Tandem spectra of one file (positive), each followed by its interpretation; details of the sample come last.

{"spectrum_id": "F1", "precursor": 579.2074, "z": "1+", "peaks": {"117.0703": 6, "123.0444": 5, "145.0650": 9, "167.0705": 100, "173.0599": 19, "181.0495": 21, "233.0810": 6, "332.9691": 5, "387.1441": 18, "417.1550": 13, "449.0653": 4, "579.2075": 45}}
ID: Ion formula C28H35O13+; adduct and structure open. CE 27.5.
Structure candidates for C28H36O14 [M+H-H2O]+, most likely first: COc1cc(C2OCC3(OC4OC(CO)C(O)C(O)C4O)C(c4cc(OC)c(O)c(OC)c4)OCC23)cc(OC)c1O (0.15); other (0.85)
Annotated peaks: 579.2075 precursor; 417.1550 C22H25O8+; 387.1441 C21H23O7+; 233.0810 C13H13O4+; 181.0495 C9H9O4+; 173.0599 C11H9O2+; 167.0705 C9H11O3+; 145.0650 C10H9O+; 123.0444 C7H7O2+; 117.0703 C9H9+

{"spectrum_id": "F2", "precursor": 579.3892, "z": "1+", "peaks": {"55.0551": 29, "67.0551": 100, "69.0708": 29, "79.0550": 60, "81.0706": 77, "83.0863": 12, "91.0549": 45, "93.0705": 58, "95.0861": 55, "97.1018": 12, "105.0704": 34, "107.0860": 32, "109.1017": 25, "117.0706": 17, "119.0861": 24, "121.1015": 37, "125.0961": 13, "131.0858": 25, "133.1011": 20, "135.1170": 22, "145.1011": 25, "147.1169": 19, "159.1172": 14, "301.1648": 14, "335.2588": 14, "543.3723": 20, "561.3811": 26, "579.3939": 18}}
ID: Ion formula C33H55O8+; adduct and structure open. CE 27.5.
Annotated peaks: 579.3939 precursor; 561.3811 C33H53O7+; 335.2588 C21H35O3+; 301.1648 C15H25O6+; 159.1172 C12H15+; 147.1169 C11H15+; 145.1011 C11H13+; 135.1170 C10H15+; 133.1011 C10H13+; 131.0858 C10H11+; 125.0961 C8H13O+; 121.1015 C9H13+; 119.0861 C9H11+; 117.0706 C9H9+; 109.1017 C8H13+; 107.0860 C8H11+; 105.0704 C8H9+; 97.1018 C7H13+; 95.0861 C7H11+; 93.0705 C7H9+; 91.0549 C7H7+; 83.0863 C6H11+; 81.0706 C6H9+; 79.0550 C6H7+; 69.0708 C5H9+; 67.0551 C5H7+; 55.0551 C4H7+

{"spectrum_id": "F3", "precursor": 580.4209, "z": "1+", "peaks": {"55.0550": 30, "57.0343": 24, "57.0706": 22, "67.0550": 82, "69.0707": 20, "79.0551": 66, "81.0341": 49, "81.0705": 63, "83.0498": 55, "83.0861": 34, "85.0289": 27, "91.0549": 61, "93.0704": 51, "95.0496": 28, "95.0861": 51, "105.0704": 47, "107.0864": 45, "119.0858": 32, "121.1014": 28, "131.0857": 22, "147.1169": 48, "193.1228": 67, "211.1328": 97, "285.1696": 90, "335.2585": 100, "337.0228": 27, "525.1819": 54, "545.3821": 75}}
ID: Likely formula C33H54O7 ([M+NH4]+, ion C33H58NO7+). CE 27.5.
Annotated peaks: 335.2585 C21H35O3+; 285.1696 C15H25O5+; 211.1328 C12H19O3+; 193.1228 C12H17O2+; 147.1169 C11H15+; 131.0857 C10H11+; 121.1014 C9H13+; 119.0858 C9H11+; 107.0864 C8H11+; 105.0704 C8H9+; 95.0861 C7H11+; 95.0496 C6H7O+; 93.0704 C7H9+; 91.0549 C7H7+; 85.0289 C4H5O2+; 83.0861 C6H11+; 83.0498 C5H7O+; 81.0705 C6H9+; 81.0341 C5H5O+; 79.0551 C6H7+; 69.0707 C5H9+; 67.0550 C5H7+; 57.0706 C4H9+; 57.0343 C3H5O+; 55.0550 C4H7+

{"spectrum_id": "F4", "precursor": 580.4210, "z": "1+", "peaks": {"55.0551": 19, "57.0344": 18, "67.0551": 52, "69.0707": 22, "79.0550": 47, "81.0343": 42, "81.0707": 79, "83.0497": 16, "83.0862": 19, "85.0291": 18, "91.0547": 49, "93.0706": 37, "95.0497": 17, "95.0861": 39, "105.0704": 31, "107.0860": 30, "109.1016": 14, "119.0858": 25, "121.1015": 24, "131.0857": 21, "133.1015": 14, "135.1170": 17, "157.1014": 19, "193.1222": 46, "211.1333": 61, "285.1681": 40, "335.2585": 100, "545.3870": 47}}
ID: Likely formula C33H54O7 ([M+NH4]+, ion C33H58NO7+). CE 27.5.
Annotated peaks: 335.2585 C21H35O3+; 211.1333 C12H19O3+; 193.1222 C12H17O2+; 157.1014 C12H13+; 135.1170 C10H15+; 133.1015 C10H13+; 131.0857 C10H11+; 121.1015 C9H13+; 119.0858 C9H11+; 109.1016 C8H13+; 107.0860 C8H11+; 105.0704 C8H9+; 95.0861 C7H11+; 95.0497 C6H7O+; 93.0706 C7H9+; 91.0547 C7H7+; 85.0291 C4H5O2+; 83.0862 C6H11+; 83.0497 C5H7O+; 81.0707 C6H9+; 81.0343 C5H5O+; 79.0550 C6H7+; 69.0707 C5H9+; 67.0551 C5H7+; 57.0344 C3H5O+; 55.0551 C4H7+

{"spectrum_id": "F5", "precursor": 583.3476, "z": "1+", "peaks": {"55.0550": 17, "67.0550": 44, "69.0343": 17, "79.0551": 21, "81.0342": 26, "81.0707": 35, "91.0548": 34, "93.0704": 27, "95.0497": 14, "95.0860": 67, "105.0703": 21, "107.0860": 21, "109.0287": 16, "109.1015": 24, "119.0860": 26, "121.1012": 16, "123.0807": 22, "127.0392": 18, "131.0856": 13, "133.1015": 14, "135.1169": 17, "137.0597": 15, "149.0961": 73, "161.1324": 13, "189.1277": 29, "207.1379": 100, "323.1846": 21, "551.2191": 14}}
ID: Ion formula C31H51O10+; adduct and structure open. CE 27.5.
Annotated peaks: 207.1379 C13H19O2+; 189.1277 C13H17O+; 161.1324 C12H17+; 149.0961 C10H13O+; 137.0597 C8H9O2+; 135.1169 C10H15+; 133.1015 C10H13+; 131.0856 C10H11+; 127.0392 C6H7O3+; 123.0807 C8H11O+; 121.1012 C9H13+; 119.0860 C9H11+; 109.1015 C8H13+; 109.0287 C6H5O2+; 107.0860 C8H11+; 105.0703 C8H9+; 95.0860 C7H11+; 95.0497 C6H7O+; 93.0704 C7H9+; 91.0548 C7H7+; 81.0707 C6H9+; 81.0342 C5H5O+; 79.0551 C6H7+; 69.0343 C4H5O+; 67.0550 C5H7+; 55.0550 C4H7+

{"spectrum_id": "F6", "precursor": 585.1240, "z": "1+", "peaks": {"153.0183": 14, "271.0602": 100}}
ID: Ion formula C28H25O14+; adduct and structure open. CE 27.5.
Annotated peaks: 271.0602 C15H11O5+; 153.0183 C7H5O4+

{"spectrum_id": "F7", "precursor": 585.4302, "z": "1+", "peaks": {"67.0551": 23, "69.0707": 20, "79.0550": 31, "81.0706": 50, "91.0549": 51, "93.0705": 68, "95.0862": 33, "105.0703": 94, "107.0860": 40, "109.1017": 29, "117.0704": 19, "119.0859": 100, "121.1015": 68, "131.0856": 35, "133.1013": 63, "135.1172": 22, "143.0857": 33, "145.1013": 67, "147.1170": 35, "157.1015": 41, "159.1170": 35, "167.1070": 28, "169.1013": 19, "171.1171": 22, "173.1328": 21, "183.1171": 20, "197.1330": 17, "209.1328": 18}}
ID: [M+H]+ of C40H56O3. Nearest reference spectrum Antheraxanthin, CC(C=CC1=C(C)CC(O)CC1(C)C)=CC=CC(C)=CC=CC=C(C)C=CC=C(C)C=CC12OC1(C)CC(O)CC2(C)C; the fit is partial, so an isomer is as likely. CE 27.5.
Annotated peaks: 209.1328 C16H17+; 197.1330 C15H17+; 183.1171 C14H15+; 173.1328 C13H17+; 171.1171 C13H15+; 169.1013 C13H13+; 159.1170 C12H15+; 157.1015 C12H13+; 147.1170 C11H15+; 145.1013 C11H13+; 143.0857 C11H11+; 135.1172 C10H15+; 133.1013 C10H13+; 131.0856 C10H11+; 121.1015 C9H13+; 119.0859 C9H11+; 109.1017 C8H13+; 107.0860 C8H11+; 105.0703 C8H9+; 95.0862 C7H11+; 93.0705 C7H9+

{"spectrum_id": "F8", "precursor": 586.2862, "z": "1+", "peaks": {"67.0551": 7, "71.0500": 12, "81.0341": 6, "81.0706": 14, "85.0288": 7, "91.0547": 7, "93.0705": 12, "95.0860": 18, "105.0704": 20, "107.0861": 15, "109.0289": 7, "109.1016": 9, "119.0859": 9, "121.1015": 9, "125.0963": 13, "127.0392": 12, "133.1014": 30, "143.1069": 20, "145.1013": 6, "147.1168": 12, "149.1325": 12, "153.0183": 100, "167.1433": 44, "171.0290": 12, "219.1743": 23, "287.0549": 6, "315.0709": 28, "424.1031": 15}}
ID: Likely formula C28H40O12 ([M+NH4]+, ion C28H44NO12+). CE 27.5.
Annotated peaks: 315.0709 C13H15O9+; 287.0549 C15H11O6+; 219.1743 C15H23O+; 171.0290 C7H7O5+; 167.1433 C11H19O+; 153.0183 C7H5O4+; 149.1325 C11H17+; 147.1168 C11H15+; 145.1013 C11H13+; 143.1069 C8H15O2+; 133.1014 C10H13+; 127.0392 C6H7O3+; 125.0963 C8H13O+; 121.1015 C9H13+; 119.0859 C9H11+; 109.1016 C8H13+; 109.0289 C6H5O2+; 107.0861 C8H11+; 105.0704 C8H9+; 95.0860 C7H11+; 93.0705 C7H9+; 91.0547 C7H7+; 85.0288 C4H5O2+; 81.0706 C6H9+; 81.0341 C5H5O+; 71.0500 C4H7O+; 67.0551 C5H7+

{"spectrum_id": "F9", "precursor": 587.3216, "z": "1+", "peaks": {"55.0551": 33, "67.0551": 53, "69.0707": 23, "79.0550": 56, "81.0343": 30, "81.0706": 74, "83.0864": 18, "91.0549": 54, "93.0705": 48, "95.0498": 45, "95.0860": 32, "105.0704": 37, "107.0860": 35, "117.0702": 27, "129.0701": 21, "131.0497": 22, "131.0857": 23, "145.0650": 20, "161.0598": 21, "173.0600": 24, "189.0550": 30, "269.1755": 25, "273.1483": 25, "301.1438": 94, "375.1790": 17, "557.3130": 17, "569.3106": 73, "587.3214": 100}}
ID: Ion formula C33H47O9+; adduct and structure open. CE 27.5.
Annotated peaks: 587.3214 precursor; 569.3106 C33H45O8+; 557.3130 C32H45O8+; 301.1438 C18H21O4+; 273.1483 C17H21O3+; 269.1755 C15H25O4+; 189.0550 C11H9O3+; 173.0600 C11H9O2+; 161.0598 C10H9O2+; 145.0650 C10H9O+; 131.0857 C10H11+; 131.0497 C9H7O+; 129.0701 C10H9+; 117.0702 C9H9+; 107.0860 C8H11+; 105.0704 C8H9+; 95.0860 C7H11+; 95.0498 C6H7O+; 93.0705 C7H9+; 91.0549 C7H7+; 83.0864 C6H11+; 81.0706 C6H9+; 81.0343 C5H5O+; 79.0550 C6H7+; 69.0707 C5H9+; 67.0551 C5H7+; 55.0551 C4H7+

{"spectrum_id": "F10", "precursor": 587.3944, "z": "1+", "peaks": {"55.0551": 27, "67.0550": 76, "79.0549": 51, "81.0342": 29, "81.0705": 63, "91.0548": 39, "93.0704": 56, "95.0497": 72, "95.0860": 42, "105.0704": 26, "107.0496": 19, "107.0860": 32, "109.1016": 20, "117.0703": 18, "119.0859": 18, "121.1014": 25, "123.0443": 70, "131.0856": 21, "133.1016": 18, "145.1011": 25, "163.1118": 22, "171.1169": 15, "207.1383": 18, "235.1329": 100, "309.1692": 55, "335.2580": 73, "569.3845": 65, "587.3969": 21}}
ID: Ion formula C35H55O7+; adduct and structure open. CE 27.5.
Annotated peaks: 587.3969 precursor; 569.3845 C35H53O6+; 335.2580 C21H35O3+; 309.1692 C17H25O5+; 235.1329 C14H19O3+; 207.1383 C13H19O2+; 171.1169 C13H15+; 163.1118 C11H15O+; 145.1011 C11H13+; 133.1016 C10H13+; 131.0856 C10H11+; 123.0443 C7H7O2+; 121.1014 C9H13+; 119.0859 C9H11+; 117.0703 C9H9+; 109.1016 C8H13+; 107.0860 C8H11+; 107.0496 C7H7O+; 105.0704 C8H9+; 95.0860 C7H11+; 95.0497 C6H7O+; 93.0704 C7H9+; 91.0548 C7H7+; 81.0705 C6H9+; 81.0342 C5H5O+; 79.0549 C6H7+; 67.0550 C5H7+; 55.0551 C4H7+

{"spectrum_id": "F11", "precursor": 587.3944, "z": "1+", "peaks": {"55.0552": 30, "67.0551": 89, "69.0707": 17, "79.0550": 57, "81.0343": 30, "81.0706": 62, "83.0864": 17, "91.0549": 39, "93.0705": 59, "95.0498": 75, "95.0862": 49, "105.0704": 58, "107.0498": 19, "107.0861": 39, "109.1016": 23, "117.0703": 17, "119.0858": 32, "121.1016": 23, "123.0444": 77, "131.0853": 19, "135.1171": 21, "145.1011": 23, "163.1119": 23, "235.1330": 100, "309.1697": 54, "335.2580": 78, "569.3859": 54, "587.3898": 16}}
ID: Ion formula C35H55O7+; adduct and structure open. CE 27.5.
Annotated peaks: 587.3898 precursor; 569.3859 C35H53O6+; 335.2580 C21H35O3+; 309.1697 C17H25O5+; 235.1330 C14H19O3+; 163.1119 C11H15O+; 145.1011 C11H13+; 135.1171 C10H15+; 131.0853 C10H11+; 123.0444 C7H7O2+; 121.1016 C9H13+; 119.0858 C9H11+; 117.0703 C9H9+; 109.1016 C8H13+; 107.0861 C8H11+; 107.0498 C7H7O+; 105.0704 C8H9+; 95.0862 C7H11+; 95.0498 C6H7O+; 93.0705 C7H9+; 91.0549 C7H7+; 83.0864 C6H11+; 81.0706 C6H9+; 81.0343 C5H5O+; 79.0550 C6H7+; 69.0707 C5H9+; 67.0551 C5H7+; 55.0552 C4H7+

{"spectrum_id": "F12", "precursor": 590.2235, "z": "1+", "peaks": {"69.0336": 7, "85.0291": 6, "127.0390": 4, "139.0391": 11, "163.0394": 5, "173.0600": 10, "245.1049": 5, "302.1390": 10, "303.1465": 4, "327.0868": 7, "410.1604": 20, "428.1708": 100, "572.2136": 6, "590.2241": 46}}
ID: Best ion formula, uncertain: C29H36NO12+. CE 27.5.
Annotated peaks: 590.2241 precursor; 572.2136 C29H34NO11+; 428.1708 C23H26NO7+; 410.1604 C23H24NO6+; 327.0868 C18H15O6+; 302.1390 C17H20NO4+; 173.0600 C11H9O2+; 163.0394 C9H7O3+; 139.0391 C7H7O3+; 127.0390 C6H7O3+; 85.0291 C4H5O2+; 69.0336 C4H5O+

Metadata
Study organism: Punica granatum
Mass spectrometer: Q Exactive
Study: Reference metabolome of Punica granatum, several tissues, redundant spectra removed
